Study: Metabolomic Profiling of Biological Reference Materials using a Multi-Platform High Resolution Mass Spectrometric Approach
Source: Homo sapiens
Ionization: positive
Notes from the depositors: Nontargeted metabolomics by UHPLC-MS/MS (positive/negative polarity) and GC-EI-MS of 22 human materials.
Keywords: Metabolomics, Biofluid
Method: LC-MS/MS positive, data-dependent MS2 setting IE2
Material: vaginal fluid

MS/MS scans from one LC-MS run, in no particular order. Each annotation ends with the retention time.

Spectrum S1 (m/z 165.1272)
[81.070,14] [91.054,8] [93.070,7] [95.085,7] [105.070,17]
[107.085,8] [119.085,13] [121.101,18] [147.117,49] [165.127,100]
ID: Ion formula C11H17O+; adduct and structure open. Class: Organooxygen compounds. Observed at 13.2 min.
Annotated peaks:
- m/z 81.070 C6H9+ (loss of C5H8O)
- m/z 91.054 C7H7+ (loss of C4H10O)
- m/z 93.070 C7H9+ (loss of C4H8O)
- m/z 95.085 C7H11+ (loss of C4H6O)
- m/z 105.070 C8H9+ (loss of C3H8O)
- m/z 107.085 C8H11+ (loss of C3H6O)
- m/z 119.085 C9H11+ (loss of C2H6O)
- m/z 121.101 C9H13+ (loss of C2H4O)
- m/z 147.117 C11H15+ (loss of H2O)
- m/z 165.127 C11H17O+ precursor

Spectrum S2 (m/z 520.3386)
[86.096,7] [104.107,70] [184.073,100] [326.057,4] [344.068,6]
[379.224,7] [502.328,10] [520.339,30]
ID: Level 3: LPC 18:2 | C26H50NO7P | [M+H]+. Observed at 12.8 min.
Annotated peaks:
- m/z 86.096 C5H12N+
- m/z 104.107 C5H14NO+
- m/z 184.073 C5H15NO4P+
- m/z 379.224 C18H36O6P+
- m/z 502.328 C26H49NO6P+ (loss of H2O)
- m/z 520.339 C26H51NO7P+ precursor

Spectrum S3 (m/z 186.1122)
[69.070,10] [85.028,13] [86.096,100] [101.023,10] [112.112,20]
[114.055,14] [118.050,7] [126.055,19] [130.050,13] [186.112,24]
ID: Ion formula C9H16NO3+; adduct and structure open. Observed at 11.0 min.
Annotated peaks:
- m/z 69.070 C5H9+
- m/z 85.028 C4H5O2+
- m/z 86.096 C5H12N+
- m/z 101.023 C4H5O3+ (loss of C5H11N)
- m/z 112.112 C7H14N+ (loss of C2H2O3)
- m/z 114.055 C5H8NO2+ (loss of C4H8O)
- m/z 118.050 C4H8NO3+ (loss of C5H8)
- m/z 126.055 C6H8NO2+ (loss of C3H8O)
- m/z 130.050 C5H8NO3+ (loss of C4H8)
- m/z 186.112 C9H16NO3+ precursor

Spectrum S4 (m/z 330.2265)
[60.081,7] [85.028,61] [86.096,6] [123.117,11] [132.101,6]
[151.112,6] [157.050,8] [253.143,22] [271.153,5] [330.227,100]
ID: Fragments are those of a acylcarnitine. Mass fits CAR 10:1;O, C17H31NO5, as [M+H]+. Observed at 11.0 min.
Annotated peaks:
- m/z 60.081 C3H10N+
- m/z 85.028 C4H5O2+
- m/z 86.096 C5H12N+
- m/z 123.117 C9H15+
- m/z 132.101 C6H14NO2+
- m/z 151.112 C10H15O+
- m/z 157.050 C7H9O4+
- m/z 253.143 C14H21O4+ (loss of C3H11NO)
- m/z 271.153 C14H23O5+ (loss of C3H9N)
- m/z 330.227 C17H32NO5+ precursor

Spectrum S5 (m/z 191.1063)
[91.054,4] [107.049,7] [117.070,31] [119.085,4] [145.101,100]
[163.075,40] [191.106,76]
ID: Ion formula C12H15O2+; adduct and structure open. May be an in-source fragment. Observed at 10.9 min.
Annotated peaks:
- m/z 107.049 C7H7O+ (loss of C5H8O)
- m/z 117.070 C9H9+ (loss of C3H6O2)
- m/z 145.101 C11H13+ (loss of CH2O2)
- m/z 163.075 C10H11O2+ (loss of C2H4)
- m/z 191.106 C12H15O2+ precursor

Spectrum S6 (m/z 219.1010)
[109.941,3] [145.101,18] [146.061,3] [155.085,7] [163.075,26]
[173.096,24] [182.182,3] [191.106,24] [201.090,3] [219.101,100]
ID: Ion formula C13H15O3+; adduct and structure open. Observed at 10.9 min.
Candidates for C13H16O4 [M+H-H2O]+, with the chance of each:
- 0.30 Ibuprofen carboxy acid, CC(Cc1ccc(C(C)C(=O)O)cc1)C(=O)O
- 0.70 something else
Annotated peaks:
- m/z 145.101 C11H13+ (loss of C2H2O3)
- m/z 155.085 C12H11+ (loss of CH2O2 + H2O)
- m/z 163.075 C10H11O2+ (loss of C3H4O)
- m/z 173.096 C12H13O+ (loss of CH2O2)
- m/z 191.106 C12H15O2+ (loss of CO)
- m/z 201.090 C13H13O2+ (loss of H2O)
- m/z 219.101 C13H15O3+ precursor

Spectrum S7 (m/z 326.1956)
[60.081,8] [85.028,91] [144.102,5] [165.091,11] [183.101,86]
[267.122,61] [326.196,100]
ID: acylcarnitine; CAR 10:3;O; C17H27NO5; [M+H]+. Observed at 12.1 min.
Annotated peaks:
- m/z 60.081 C3H10N+
- m/z 85.028 C4H5O2+
- m/z 144.102 C7H14NO2+
- m/z 165.091 C10H13O2+
- m/z 183.101 C10H15O3+
- m/z 267.122 C14H19O5+ (loss of C3H9N)
- m/z 326.196 C17H28NO5+ precursor

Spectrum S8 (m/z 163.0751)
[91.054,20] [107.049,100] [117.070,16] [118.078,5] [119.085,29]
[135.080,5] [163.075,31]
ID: Ion formula C10H11O2+; adduct and structure open. May be an in-source fragment. Observed at 12.3 min.
Annotated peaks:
- m/z 91.054 C7H7+ (loss of C3H4O2)
- m/z 107.049 C7H7O+ (loss of C3H4O)
- m/z 117.070 C9H9+ (loss of CH2O2)
- m/z 119.085 C9H11+ (loss of CO2)
- m/z 135.080 C9H11O+ (loss of CO)
- m/z 163.075 C10H11O2+ precursor

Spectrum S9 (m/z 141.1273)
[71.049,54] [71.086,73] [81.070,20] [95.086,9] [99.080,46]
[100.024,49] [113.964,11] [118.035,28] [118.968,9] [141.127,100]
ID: Ion formula C9H17O+; adduct and structure open. Observed at 11.0 min.
Annotated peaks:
- m/z 71.049 C4H7O+ (loss of C5H10)
- m/z 71.086 C5H11+ (loss of C4H6O)
- m/z 81.070 C6H9+ (loss of C3H8O)
- m/z 95.086 C7H11+ (loss of C2H6O)
- m/z 99.080 C6H11O+ (loss of C3H6)
- m/z 141.127 C9H17O+ precursor

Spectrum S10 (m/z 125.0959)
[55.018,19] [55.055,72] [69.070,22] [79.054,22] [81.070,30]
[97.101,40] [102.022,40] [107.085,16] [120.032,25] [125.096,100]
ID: Ion formula C8H13O+; adduct and structure open. May be an in-source fragment. Observed at 11.1 min.
Annotated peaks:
- m/z 55.018 C3H3O+ (loss of C5H10)
- m/z 55.055 C4H7+ (loss of C4H6O)
- m/z 69.070 C5H9+ (loss of C3H4O)
- m/z 79.054 C6H7+ (loss of C2H6O)
- m/z 81.070 C6H9+ (loss of C2H4O)
- m/z 97.101 C7H13+ (loss of CO)
- m/z 107.085 C8H11+ (loss of H2O)
- m/z 125.096 C8H13O+ precursor

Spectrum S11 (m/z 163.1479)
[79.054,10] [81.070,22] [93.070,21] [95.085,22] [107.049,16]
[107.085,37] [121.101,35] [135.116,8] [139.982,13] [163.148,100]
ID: Ion formula C12H19+; adduct and structure open. Observed at 13.1 min.
Annotated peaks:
- m/z 79.054 C6H7+ (loss of C6H12)
- m/z 81.070 C6H9+ (loss of C6H10)
- m/z 93.070 C7H9+ (loss of C5H10)
- m/z 95.085 C7H11+ (loss of C5H8)
- m/z 107.085 C8H11+ (loss of C4H8)
- m/z 121.101 C9H13+ (loss of C3H6)
- m/z 135.116 C10H15+ (loss of C2H4)
- m/z 163.148 C12H19+ precursor

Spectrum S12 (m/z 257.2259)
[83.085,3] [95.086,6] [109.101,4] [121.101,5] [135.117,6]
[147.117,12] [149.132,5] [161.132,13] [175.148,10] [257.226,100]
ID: Ion formula C19H29+; adduct and structure open. Observed at 13.2 min.
Candidates, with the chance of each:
- 0.14 Androstane-3,17-diol, CC12CCC3C(CCC4CC(O)CCC43C)C1CCC2O as [M+H-2H2O]+
- 0.09 CC12CCCC1C1CC=C3CC(O)CCC3(C)C1CC2 as [M+H-H2O]+
- 0.09 CC12CCCC=C1CCC1C2CCC2(C)C(O)CCC12 as [M+H-H2O]+
- 0.68 something else
Annotated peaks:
- m/z 83.085 C6H11+
- m/z 95.086 C7H11+
- m/z 109.101 C8H13+
- m/z 121.101 C9H13+
- m/z 135.117 C10H15+
- m/z 147.117 C11H15+
- m/z 149.132 C11H17+
- m/z 161.132 C12H17+ (loss of C7H12)
- m/z 175.148 C13H19+ (loss of C6H10)
- m/z 257.226 C19H29+ precursor

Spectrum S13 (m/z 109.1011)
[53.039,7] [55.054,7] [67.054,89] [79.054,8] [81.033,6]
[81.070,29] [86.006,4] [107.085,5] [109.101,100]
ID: Ion formula C8H13+; adduct and structure open. Observed at 11.4 min.
Annotated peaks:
- m/z 53.039 C4H5+ (loss of C4H8)
- m/z 55.054 C4H7+ (loss of C4H6)
- m/z 67.054 C5H7+ (loss of C3H6)
- m/z 79.054 C6H7+ (loss of C2H6)
- m/z 81.070 C6H9+ (loss of C2H4)
- m/z 109.101 C8H13+ precursor

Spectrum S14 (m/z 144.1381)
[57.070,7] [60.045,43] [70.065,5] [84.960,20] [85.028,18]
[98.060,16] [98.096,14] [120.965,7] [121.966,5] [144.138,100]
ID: C8H18NO+; most likely C8H17NO as [M+H]+. No structure assigned. Observed at 12.4 min.
Candidates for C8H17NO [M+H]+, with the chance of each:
- 0.10 N-hexylacetamide, CCCCCCNC(C)=O
- 0.90 something else
Annotated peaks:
- m/z 57.070 C4H9+ (loss of C4H9NO)
- m/z 60.045 C2H6NO+ (loss of C6H12)
- m/z 70.065 C4H8N+ (loss of C4H10O)
- m/z 98.096 C6H12N+ (loss of C2H6O)
- m/z 144.138 C8H18NO+ precursor

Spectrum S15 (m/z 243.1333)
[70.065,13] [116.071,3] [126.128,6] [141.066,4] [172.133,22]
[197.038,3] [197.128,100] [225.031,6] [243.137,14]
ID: C11H19N2O4+; most likely C11H18N2O4 as [M+H]+. No structure assigned. Observed at 11.3 min.
Annotated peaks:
- m/z 70.065 C4H8N+
- m/z 126.128 C8H16N+
- m/z 172.133 C9H18NO2+ (loss of C2HNO2)
- m/z 197.128 C10H17N2O2+ (loss of CH2O2)

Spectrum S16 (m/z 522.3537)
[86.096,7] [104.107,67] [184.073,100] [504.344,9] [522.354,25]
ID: lysophosphatidylcholine; LPC 18:1; C26H52NO7P; [M+H]+. Observed at 13.7 min.
Annotated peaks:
- m/z 86.096 C5H12N+
- m/z 104.107 C5H14NO+
- m/z 184.073 C5H15NO4P+
- m/z 504.344 C26H51NO6P+ (loss of H2O)
- m/z 522.354 C26H53NO7P+ precursor

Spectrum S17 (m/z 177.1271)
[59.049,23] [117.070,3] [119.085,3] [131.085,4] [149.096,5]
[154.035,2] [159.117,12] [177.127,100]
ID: Ion formula C12H17O+; adduct and structure open. Observed at 11.6 min.
Annotated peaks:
- m/z 59.049 C3H7O+
- m/z 117.070 C9H9+ (loss of C3H8O)
- m/z 119.085 C9H11+ (loss of C3H6O)
- m/z 131.085 C10H11+ (loss of C2H6O)
- m/z 149.096 C10H13O+ (loss of C2H4)
- m/z 159.117 C12H15+ (loss of H2O)
- m/z 177.127 C12H17O+ precursor

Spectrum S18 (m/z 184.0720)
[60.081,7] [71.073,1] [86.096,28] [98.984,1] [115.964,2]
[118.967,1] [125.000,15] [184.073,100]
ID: Phosphocholine, C[N+](C)(C)CCOP(=O)([O-])O; C5H15NO4P, [M]+. No standard was run. Observed at 13.4 min.
Candidates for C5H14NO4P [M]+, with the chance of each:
- 0.96 Phosphocholine, C[N+](C)(C)CCOP(=O)([O-])O
- 0.04 something else
Annotated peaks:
- m/z 60.081 C3H10N+ protonated trimethylamine
- m/z 86.096 C5H12N+ (loss of H3PO4)
- m/z 125.000 C2H6O4P+ (loss of C3H9N)
- m/z 184.073 C5H15NO4P+ precursor

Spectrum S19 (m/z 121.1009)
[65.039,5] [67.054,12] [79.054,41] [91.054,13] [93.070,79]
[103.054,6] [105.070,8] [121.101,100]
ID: Ion formula C9H13+; adduct and structure open. Observed at 13.2 min.
Annotated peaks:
- m/z 65.039 C5H5+ (loss of C4H8)
- m/z 67.054 C5H7+ (loss of C4H6)
- m/z 79.054 C6H7+ (loss of C3H6)
- m/z 91.054 C7H7+ (loss of C2H6)
- m/z 93.070 C7H9+ (loss of C2H4)
- m/z 105.070 C8H9+ (loss of CH4)
- m/z 121.101 C9H13+ precursor

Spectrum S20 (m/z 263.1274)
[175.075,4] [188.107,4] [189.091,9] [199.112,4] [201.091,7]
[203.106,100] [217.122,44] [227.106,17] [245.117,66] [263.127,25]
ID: C15H19O4+; most likely C15H18O4 as [M+H]+. No structure assigned. Observed at 13.7 min.
Candidates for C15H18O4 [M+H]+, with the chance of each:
- 0.09 CC(=CCC1=CC(=O)C(C)=C(C)C1=O)CCC(=O)O
- 0.08 Cc1c(O)cc(C=CC2(C)CCC(=O)O2)c(O)c1C
- 0.83 something else
Annotated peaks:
- m/z 189.091 C12H13O2+ (loss of C3H6O2)
- m/z 199.112 C14H15O+ (loss of CH2O2 + H2O)
- m/z 201.091 C13H13O2+ (loss of C2H6O2)
- m/z 203.106 C13H15O2+ (loss of C2H4O2)
- m/z 217.122 C14H17O2+ (loss of CH2O2)
- m/z 227.106 C15H15O2+ (loss of 2 H2O)
- m/z 245.117 C15H17O3+ (loss of H2O)
- m/z 263.127 C15H19O4+ precursor

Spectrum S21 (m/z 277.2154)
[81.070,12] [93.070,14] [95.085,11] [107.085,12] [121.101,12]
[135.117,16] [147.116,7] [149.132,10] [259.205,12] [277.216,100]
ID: Ion formula C18H29O2+; adduct and structure open. Observed at 13.7 min.
Annotated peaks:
- m/z 81.070 C6H9+
- m/z 93.070 C7H9+
- m/z 95.085 C7H11+
- m/z 107.085 C8H11+
- m/z 121.101 C9H13+
- m/z 135.117 C10H15+
- m/z 147.116 C11H15+
- m/z 149.132 C11H17+
- m/z 259.205 C18H27O+ (loss of H2O)
- m/z 277.216 C18H29O2+ precursor

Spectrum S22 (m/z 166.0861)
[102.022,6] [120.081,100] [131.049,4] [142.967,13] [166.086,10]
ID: Ion formula C9H12NO2+; adduct and structure open. Observed at 11.6 min.
Annotated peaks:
- m/z 120.081 C8H10N+ (loss of CH2O2)
- m/z 166.086 C9H12NO2+ precursor

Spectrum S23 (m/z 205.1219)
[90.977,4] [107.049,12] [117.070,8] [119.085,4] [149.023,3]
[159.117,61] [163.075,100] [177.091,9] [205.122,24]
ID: Ion formula C13H17O2+; adduct and structure open. Class: Phenylpropanoic acids. Observed at 12.2 min.
Annotated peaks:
- m/z 107.049 C7H7O+ (loss of C6H10O)
- m/z 117.070 C9H9+ (loss of C4H8O2)
- m/z 119.085 C9H11+ (loss of C4H6O2)
- m/z 159.117 C12H15+ (loss of CH2O2)
- m/z 163.075 C10H11O2+ (loss of C3H6)
- m/z 177.091 C11H13O2+ (loss of C2H4)
- m/z 205.122 C13H17O2+ precursor

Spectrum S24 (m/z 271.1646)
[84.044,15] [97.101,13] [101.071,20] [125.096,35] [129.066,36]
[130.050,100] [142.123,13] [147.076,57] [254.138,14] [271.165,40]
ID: C13H22N2O4, seen as [M+H]+: FA 8:1 amide of glutamine. Observed at 11.1 min.
Annotated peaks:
- m/z 84.044 C4H6NO+
- m/z 97.101 C7H13+
- m/z 101.071 C4H9N2O+
- m/z 125.096 C8H13O+
- m/z 129.066 C5H9N2O2+
- m/z 130.050 C5H8NO3+
- m/z 142.123 C8H16NO+
- m/z 147.076 C5H11N2O3+
- m/z 254.138 C13H20NO4+ (loss of NH3)
- m/z 271.165 C13H23N2O4+ precursor
